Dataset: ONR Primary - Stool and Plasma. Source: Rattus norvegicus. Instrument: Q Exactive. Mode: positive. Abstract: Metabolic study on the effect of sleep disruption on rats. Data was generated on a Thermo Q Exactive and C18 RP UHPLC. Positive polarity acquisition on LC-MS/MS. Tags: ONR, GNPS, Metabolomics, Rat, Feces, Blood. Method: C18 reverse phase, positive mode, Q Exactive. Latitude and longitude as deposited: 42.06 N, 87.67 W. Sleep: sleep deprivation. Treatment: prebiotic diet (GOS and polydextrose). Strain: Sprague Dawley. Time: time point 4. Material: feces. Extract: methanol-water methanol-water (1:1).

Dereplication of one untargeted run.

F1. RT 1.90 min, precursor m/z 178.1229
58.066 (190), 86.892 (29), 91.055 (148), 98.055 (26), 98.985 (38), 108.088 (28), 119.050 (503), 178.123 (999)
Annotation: Composition C11H16NO+; not identified further.
Fragment ions: 178.123 C11H16NO+ precursor; 119.050 C8H7O+ (C3H9N lost); 91.055 C7H7+ (C4H9NO lost); 58.066 C3H8N+
Possible structures for C11H16NO [M]+ (probability): 0.34 (3-formylphenyl)methyl-trimethylazanium, C[N+](C)(C)Cc1cccc(C=O)c1; 0.27 (2-formylphenyl)methyl-trimethylazanium, C[N+](C)(C)Cc1ccccc1C=O; 0.16 trimethyl(phenacyl)azanium, C[N+](C)(C)CC(=O)c1ccccc1; 0.04 (4-formylphenyl)methyl-trimethylazanium, C[N+](C)(C)Cc1ccc(C=O)cc1; 0.19 not listed

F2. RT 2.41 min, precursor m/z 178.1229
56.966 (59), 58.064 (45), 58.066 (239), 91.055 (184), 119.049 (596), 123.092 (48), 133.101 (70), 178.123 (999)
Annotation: Composition C11H16NO+; not identified further.
Fragment ions: 178.123 C11H16NO+ precursor; 133.101 C10H13+ (CH3NO lost); 119.049 C8H7O+ (C3H9N lost); 91.055 C7H7+ (C4H9NO lost); 58.066 C3H8N+
Possible structures for C11H16NO [M]+ (probability): 0.34 (3-formylphenyl)methyl-trimethylazanium, C[N+](C)(C)Cc1cccc(C=O)c1; 0.27 (2-formylphenyl)methyl-trimethylazanium, C[N+](C)(C)Cc1ccccc1C=O; 0.16 trimethyl(phenacyl)azanium, C[N+](C)(C)CC(=O)c1ccccc1; 0.04 (4-formylphenyl)methyl-trimethylazanium, C[N+](C)(C)Cc1ccc(C=O)cc1; 0.19 not listed

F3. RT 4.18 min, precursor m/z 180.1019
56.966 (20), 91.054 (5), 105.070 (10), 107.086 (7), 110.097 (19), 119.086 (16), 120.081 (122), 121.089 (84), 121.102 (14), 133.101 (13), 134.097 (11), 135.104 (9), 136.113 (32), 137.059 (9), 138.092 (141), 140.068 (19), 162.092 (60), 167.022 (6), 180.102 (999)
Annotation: Composition C10H14NO2+; not identified further.
Fragment ions: 180.102 C10H14NO2+ precursor; 162.092 C10H12NO+ (H2O lost); 138.092 C8H12NO+ (C2H2O lost); 137.059 C8H9O2+ (C2H5N lost); 136.113 C9H14N+ (CO2 lost); 134.097 C9H12N+ (CH2O2 lost); 121.102 C9H13+ (CHNO2 lost); 121.089 C8H11N+•; 120.081 C8H10N+ (C2H4O2 lost); 119.086 C9H11+ (CH3NO2 lost); 110.097 C7H12N+ (C3H2O2 lost); 107.086 C8H11+ (C2H3NO2 lost); 105.070 C8H9+ (C2H5NO2 lost)

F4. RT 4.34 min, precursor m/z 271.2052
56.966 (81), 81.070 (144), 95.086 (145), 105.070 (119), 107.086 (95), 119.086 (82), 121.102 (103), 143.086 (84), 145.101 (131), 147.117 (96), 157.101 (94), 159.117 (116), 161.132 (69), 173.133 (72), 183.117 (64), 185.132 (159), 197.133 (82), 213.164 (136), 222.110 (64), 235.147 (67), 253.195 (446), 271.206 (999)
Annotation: Composition C19H27O+; not identified further. Likely class: Steroids and steroid derivatives.
Fragment ions: 271.206 C19H27O+ precursor; 253.195 C19H25+ (H2O lost); 213.164 C16H21+ (C3H6O lost); 197.133 C15H17+ (C4H10O lost); 185.132 C14H17+ (C5H10O lost); 183.117 C14H15+ (C5H12O lost); 173.133 C13H17+ (C6H10O lost); 161.132 C12H17+; 159.117 C12H15+; 157.101 C12H13+; 147.117 C11H15+; 145.101 C11H13+; 143.086 C11H11+; 121.102 C9H13+; 119.086 C9H11+; 107.086 C8H11+; 105.070 C8H9+; 95.086 C7H11+; 81.070 C6H9+

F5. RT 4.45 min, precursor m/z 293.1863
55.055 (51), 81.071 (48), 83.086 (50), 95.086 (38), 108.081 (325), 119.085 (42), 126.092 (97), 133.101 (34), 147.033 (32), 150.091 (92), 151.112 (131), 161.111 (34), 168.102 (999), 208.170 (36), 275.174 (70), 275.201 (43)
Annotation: Composition C16H25N2O3+; not identified further.
Fragment ions: 168.102 C9H14NO2+; 151.112 C10H15O+; 150.091 C9H12NO+; 126.092 C7H12NO+; 119.085 C9H11+; 108.081 C7H10N+; 83.086 C6H11+; 81.071 C6H9+; 55.055 C4H7+

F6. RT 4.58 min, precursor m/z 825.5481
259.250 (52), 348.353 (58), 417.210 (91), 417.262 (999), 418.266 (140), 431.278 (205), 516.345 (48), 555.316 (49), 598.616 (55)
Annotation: Not annotated.

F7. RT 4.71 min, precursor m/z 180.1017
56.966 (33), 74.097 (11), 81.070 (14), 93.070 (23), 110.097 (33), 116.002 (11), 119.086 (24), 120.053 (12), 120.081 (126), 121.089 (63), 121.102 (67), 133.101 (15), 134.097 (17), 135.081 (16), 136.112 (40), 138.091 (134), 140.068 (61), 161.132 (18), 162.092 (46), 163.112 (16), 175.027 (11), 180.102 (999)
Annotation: Composition C10H14NO2+; not identified further.
Fragment ions: 180.102 C10H14NO2+ precursor; 162.092 C10H12NO+ (H2O lost); 138.091 C8H12NO+ (C2H2O lost); 136.112 C9H14N+ (CO2 lost); 135.081 C9H11O+ (CH3NO lost); 134.097 C9H12N+ (CH2O2 lost); 121.102 C9H13+ (CHNO2 lost); 121.089 C8H11N+•; 120.081 C8H10N+ (C2H4O2 lost); 119.086 C9H11+ (CH3NO2 lost); 110.097 C7H12N+ (C3H2O2 lost); 93.070 C7H9+ (C3H5NO2 lost); 81.070 C6H9+ (C4H5NO2 lost)

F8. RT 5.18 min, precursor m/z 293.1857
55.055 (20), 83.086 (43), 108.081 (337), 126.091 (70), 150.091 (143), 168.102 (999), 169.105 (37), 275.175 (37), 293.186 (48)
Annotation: Composition C16H25N2O3+; not identified further.
Fragment ions: 293.186 C16H25N2O3+ precursor; 168.102 C9H14NO2+; 150.091 C9H12NO+; 126.091 C7H12NO+; 108.081 C7H10N+; 83.086 C6H11+
